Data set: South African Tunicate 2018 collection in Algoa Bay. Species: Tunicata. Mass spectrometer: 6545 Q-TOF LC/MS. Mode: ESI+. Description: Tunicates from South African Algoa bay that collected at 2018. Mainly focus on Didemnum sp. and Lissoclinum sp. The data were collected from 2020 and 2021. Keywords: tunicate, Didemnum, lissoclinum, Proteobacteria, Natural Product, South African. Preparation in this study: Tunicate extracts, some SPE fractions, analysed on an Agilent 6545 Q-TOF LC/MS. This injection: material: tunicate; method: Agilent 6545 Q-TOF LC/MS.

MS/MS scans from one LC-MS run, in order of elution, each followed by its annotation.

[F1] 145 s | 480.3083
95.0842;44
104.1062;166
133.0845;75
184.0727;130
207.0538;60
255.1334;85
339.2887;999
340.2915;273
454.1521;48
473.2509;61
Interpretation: Composition C23H47NO7P+; not identified further. Estimated probability 1.00.
Peak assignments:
- 339.2887 C21H39O3+ (loss of C2H8NO4P)
- 104.1062 C5H14NO+

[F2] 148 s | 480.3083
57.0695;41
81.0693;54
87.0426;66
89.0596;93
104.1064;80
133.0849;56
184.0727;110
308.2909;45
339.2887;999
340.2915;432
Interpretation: Composition C23H47NO7P+; not identified further. Estimated probability 1.00.
Peak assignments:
- 339.2887 C21H39O3+ (loss of C2H8NO4P)
- 133.0849 C6H13O3+
- 104.1064 C5H14NO+
- 89.0596 C4H9O2+
- 81.0693 C6H9+
- 57.0695 C4H9+

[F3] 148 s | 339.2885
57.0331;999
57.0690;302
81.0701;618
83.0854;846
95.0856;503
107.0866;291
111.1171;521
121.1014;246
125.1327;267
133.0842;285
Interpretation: Composition C21H39O3+; not identified further. Possibly formed in the source. Estimated probability 1.00.
Peak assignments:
- 125.1327 C9H17+
- 121.1014 C9H13+
- 111.1171 C8H15+
- 95.0856 C7H11+
- 83.0854 C6H11+
- 81.0701 C6H9+
- 57.0690 C4H9+
- 57.0331 C3H5O+

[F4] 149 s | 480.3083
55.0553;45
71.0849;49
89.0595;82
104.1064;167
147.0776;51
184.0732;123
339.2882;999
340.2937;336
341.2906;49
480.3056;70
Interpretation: Composition C23H47NO7P+; not identified further. Class: Glycerophospholipids. Estimated probability 1.00.
Peak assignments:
- 480.3056 precursor
- 339.2882 C21H39O3+ (loss of C2H8NO4P)
- 104.1064 C5H14NO+
- 89.0595 C4H9O2+
- 71.0849 C5H11+

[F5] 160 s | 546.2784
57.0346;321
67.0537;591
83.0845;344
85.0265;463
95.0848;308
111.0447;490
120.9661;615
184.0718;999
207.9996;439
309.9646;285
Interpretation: Composition C24H46NNaO9P+; not identified further. This ion alone may not settle the call. Estimated probability 0.97.
Peak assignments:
- 111.0447 C6H7O2+
- 95.0848 C7H11+
- 85.0265 C2H6NaO2+
- 67.0537 C5H7+

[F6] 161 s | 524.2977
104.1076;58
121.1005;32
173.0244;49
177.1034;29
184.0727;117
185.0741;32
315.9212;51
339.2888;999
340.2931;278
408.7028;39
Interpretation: C24H47NO9P+; most likely C24H46NO9P as [M+H]+. No structure assigned. Estimated probability 0.95.
Peak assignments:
- 339.2888 C21H39O3+ (loss of C3H8NO6P)
- 104.1076 C5H14NO+

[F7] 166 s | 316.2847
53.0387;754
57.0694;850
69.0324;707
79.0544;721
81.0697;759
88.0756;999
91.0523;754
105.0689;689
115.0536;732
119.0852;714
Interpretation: Composition C18H38NO3+; not identified further. Estimated probability 0.99.
Chance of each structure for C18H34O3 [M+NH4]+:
- FA 18:1+1O, CCCCCCCCC1OC1CCCCCCCC(=O)O: 7%
- other: 93%
Peak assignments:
- 119.0852 C9H11+ (loss of C9H27NO3)
- 105.0689 C8H9+
- 88.0756 C4H10NO+
- 81.0697 C6H9+
- 79.0544 C6H7+
- 57.0694 C4H9+
- 53.0387 C4H5+

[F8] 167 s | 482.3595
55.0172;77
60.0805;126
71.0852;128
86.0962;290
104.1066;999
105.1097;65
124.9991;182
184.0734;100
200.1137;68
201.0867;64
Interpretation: Level 3: C24H52NO6P | [M+H]+ | LPC O-16:0 or isomer.
Peak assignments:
- 124.9991 C2H6O4P+
- 104.1066 C5H14NO+
- 86.0962 C5H12N+
- 71.0852 C5H11+
- 60.0805 C3H10N+

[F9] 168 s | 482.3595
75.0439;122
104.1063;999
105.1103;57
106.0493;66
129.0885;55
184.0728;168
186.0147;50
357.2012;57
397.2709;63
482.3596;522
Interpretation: [M+H]+ of C24H52NO6P. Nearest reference: LPC O-16:0; the fit is partial. Ambiguous: PC O-16:0 fits too.
Peak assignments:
- 482.3596 precursor
- 104.1063 C5H14NO+
- 75.0439 C3H7O2+

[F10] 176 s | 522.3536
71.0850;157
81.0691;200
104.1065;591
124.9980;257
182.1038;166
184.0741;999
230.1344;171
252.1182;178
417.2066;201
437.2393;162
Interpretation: Level 3: LPC 18:1 | C26H52NO7P | [M+H]+. The chain is known only by its carbons and double bonds.
Peak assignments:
- 104.1065 C5H14NO+
- 81.0691 C6H9+
- 71.0850 C5H11+

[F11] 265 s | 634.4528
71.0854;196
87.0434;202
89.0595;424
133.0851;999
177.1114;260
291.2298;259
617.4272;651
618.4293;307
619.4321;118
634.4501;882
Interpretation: Formula C33H60O10, ion [M+NH4]+. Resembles Nonoxynol-9 (CCCCCCCCCc1ccc(OCCOCCOCCOCCOCCOCCOCCOCCOCCO)cc1) but not peak for peak; possibly an isomer.
Peak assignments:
- 634.4501 precursor
- 617.4272 C33H61O10+ (loss of NH3)
- 177.1114 C8H17O4+
- 133.0851 C6H13O3+
- 89.0595 C4H9O2+
- 87.0434 C4H7O2+
- 71.0854 C5H11+

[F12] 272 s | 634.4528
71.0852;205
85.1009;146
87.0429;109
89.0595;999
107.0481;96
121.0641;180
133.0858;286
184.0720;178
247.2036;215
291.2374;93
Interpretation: Level 3: C33H60O10 | [M+NH4]+ | Nonoxynol-9 or isomer | C(COc1ccc(CCCCCCCCC)cc1)OCCOCCOCCOCCOCCOCCOCCOCCO.
Peak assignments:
- 133.0858 C6H13O3+
- 121.0641 C8H9O+
- 89.0595 C4H9O2+
- 85.1009 C6H13+
- 71.0852 C5H11+
